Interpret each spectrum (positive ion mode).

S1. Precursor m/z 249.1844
data = [(249.1841, 100, "precursor"), (231.1742, 16, "C16H23O+ (H2O lost)"), (213.1630, 19, "C16H21+ (2 H2O lost)"), (193.1221, 15, "C12H17O2+ (C4H8 lost)"), (189.1633, 21, "C14H21+ (C2H4O2 lost)"), (157.1008, 7), (153.0907, 7, "C9H13O2+ (C7H12 lost)"), (149.1325, 13, "C11H17+ (C5H8O2 lost)"), (147.1167, 15, "C11H15+ (C5H10O2 lost)"), (135.1166, 95, "C10H15+ (C6H10O2 lost)"), (135.0802, 7, "C9H11O+ (C7H14O lost)"), (133.1007, 26, "C10H13+ (C6H12O2 lost)"), (121.1010, 35, "C9H13+ (C7H12O2 lost)"), (119.0853, 18, "C9H11+ (C7H14O2 lost)"), (109.1011, 15, "C8H13+ (C8H12O2 lost)"), (107.0852, 38, "C8H11+ (C8H14O2 lost)"), (105.0696, 6, "C8H9+ (C8H16O2 lost)"), (95.0853, 40, "C7H11+ (C9H14O2 lost)"), (93.0699, 34, "C7H9+ (C9H16O2 lost)"), (81.0699, 25, "C6H9+ (C10H16O2 lost)"), (79.0542, 6, "C6H7+ (C10H18O2 lost)"), (55.0547, 7, "C4H7+ (C12H18O2 lost)")]
What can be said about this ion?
Ion formula C16H25O2+; adduct and structure open. Eluted at 404 s.

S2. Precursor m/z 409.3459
data = [(409.3457, 100, "precursor"), (219.1743, 17, "C15H23O+ (C14H22 lost)"), (203.1789, 23, "C15H23+"), (201.1632, 35, "C15H21+"), (189.1635, 20, "C14H21+"), (177.1635, 23, "C13H21+"), (175.1480, 23, "C13H19+"), (173.1326, 13, "C13H17+"), (161.1322, 17, "C12H17+"), (159.1167, 20, "C12H15+"), (149.1315, 17, "C11H17+"), (147.1165, 16, "C11H15+"), (145.1013, 13, "C11H13+"), (135.1168, 14, "C10H15+"), (133.1009, 15, "C10H13+"), (123.1166, 12, "C9H15+"), (121.1009, 22, "C9H13+"), (119.0855, 14, "C9H11+"), (109.1010, 25, "C8H13+"), (107.0853, 23, "C8H11+"), (95.0853, 35, "C7H11+"), (81.0699, 17, "C6H9+")]
Annotation?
Ion formula C29H45O+; adduct and structure open. Eluted at 419 s.

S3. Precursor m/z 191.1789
data = [(191.1791, 100, "precursor"), (174.1278, 10), (149.1323, 13, "C11H17+ (C3H6 lost)"), (148.1118, 42), (135.1165, 44, "C10H15+ (C4H8 lost)"), (123.1165, 3, "C9H15+ (C5H8 lost)"), (121.1009, 60, "C9H13+ (C5H10 lost)"), (109.1011, 25, "C8H13+ (C6H10 lost)"), (107.0854, 28, "C8H11+ (C6H12 lost)"), (97.1012, 4, "C7H13+ (C7H10 lost)"), (95.0853, 50, "C7H11+ (C7H12 lost)"), (93.0699, 17, "C7H9+ (C7H14 lost)"), (83.0854, 8, "C6H11+ (C8H12 lost)"), (81.0700, 8, "C6H9+ (C8H14 lost)"), (80.0416, 2), (79.0543, 3, "C6H7+ (C8H16 lost)"), (69.0701, 15, "C5H9+ (C9H14 lost)"), (55.0546, 3, "C4H7+ (C10H16 lost)")]
What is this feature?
Ion formula C14H23+; adduct and structure open. Eluted at 448 s.

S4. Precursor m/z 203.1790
data = [(203.1791, 100, "precursor"), (175.1480, 4, "C13H19+ (C2H4 lost)"), (161.1319, 16, "C12H17+ (C3H6 lost)"), (147.1162, 37, "C11H15+ (C4H8 lost)"), (133.1009, 32, "C10H13+ (C5H10 lost)"), (130.9766, 4), (129.9787, 8), (121.1008, 7, "C9H13+ (C6H10 lost)"), (119.0853, 22, "C9H11+ (C6H12 lost)"), (112.9665, 19), (111.9680, 23), (109.1010, 17, "C8H13+ (C7H10 lost)"), (107.0856, 13, "C8H11+ (C7H12 lost)"), (105.0697, 17, "C8H9+ (C7H14 lost)"), (95.0853, 17, "C7H11+ (C8H12 lost)"), (83.0850, 3, "C6H11+ (C9H12 lost)"), (81.0700, 5, "C6H9+ (C9H14 lost)")]
What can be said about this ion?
Ion formula C15H23+; adduct and structure open. Eluted at 449 s.

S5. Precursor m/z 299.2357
data = [(299.2357, 100, "precursor"), (187.1474, 8, "C14H19+ (C7H12O lost)"), (161.1323, 7, "C12H17+ (C9H14O lost)"), (149.1328, 7, "C11H17+ (C10H14O lost)"), (149.0357, 6), (145.1003, 5, "C11H13+ (C10H18O lost)"), (121.1011, 6, "C9H13+ (C12H18O lost)"), (107.0852, 8, "C8H11+ (C13H20O lost)"), (105.0690, 5, "C8H9+ (C13H22O lost)"), (93.0697, 7, "C7H9+"), (81.0699, 26, "C6H9+"), (66.9065, 4), (51.0220, 4, "C4H3+")]
Identity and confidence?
Ion formula C21H31O+; adduct and structure open. Likely class: Steroids and steroid derivatives. Eluted at 450 s.
Possible structures (probability): 5beta-pregnan-3,20-dione, CC(=O)C1CCC2C3CCC4CC(=O)CCC4(C)C3CCC12C as [M+H-H2O]+ (0.30); C#CC1(O)CCC2C3CCC4CC=CCC4(C)C3CCC21C as [M+H]+ (0.18); none of these (0.52)

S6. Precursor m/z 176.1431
data = [(176.1430, 100, "precursor"), (153.9367, 4), (135.9254, 2), (135.0435, 3), (134.0963, 23, "C9H12N+ (C3H6 lost)"), (123.8757, 2), (121.1015, 2, "C9H13+ (C3H5N lost)"), (95.0854, 2, "C7H11+ (C5H7N lost)")]
What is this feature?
Ion formula C12H18N+; adduct and structure open. Eluted at 454 s.

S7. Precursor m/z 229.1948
data = [(229.1948, 100, "precursor"), (159.1166, 9, "C12H15+ (C5H10 lost)"), (133.1006, 5, "C10H13+ (C7H12 lost)"), (107.0850, 5, "C8H11+ (C9H14 lost)"), (67.0640, 4)]
Annotation?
Ion formula C17H25+; adduct and structure open. Eluted at 477 s.

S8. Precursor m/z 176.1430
data = [(176.1430, 100, "precursor"), (160.1118, 2, "C11H14N+ (CH4 lost)"), (153.9369, 3), (136.0986, 2), (135.9270, 2), (135.0444, 2), (134.0962, 16, "C9H12N+ (C3H6 lost)"), (121.1010, 2, "C9H13+ (C3H5N lost)"), (67.0627, 1)]
What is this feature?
Ion formula C12H18N+; adduct and structure open. Eluted at 480 s.

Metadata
Organism: Rattus
Instrument: Q Exactive
Preparation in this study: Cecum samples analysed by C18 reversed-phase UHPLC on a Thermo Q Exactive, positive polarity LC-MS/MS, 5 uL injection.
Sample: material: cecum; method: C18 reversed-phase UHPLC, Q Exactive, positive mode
Study: SEED - Rat Cecum
Accession: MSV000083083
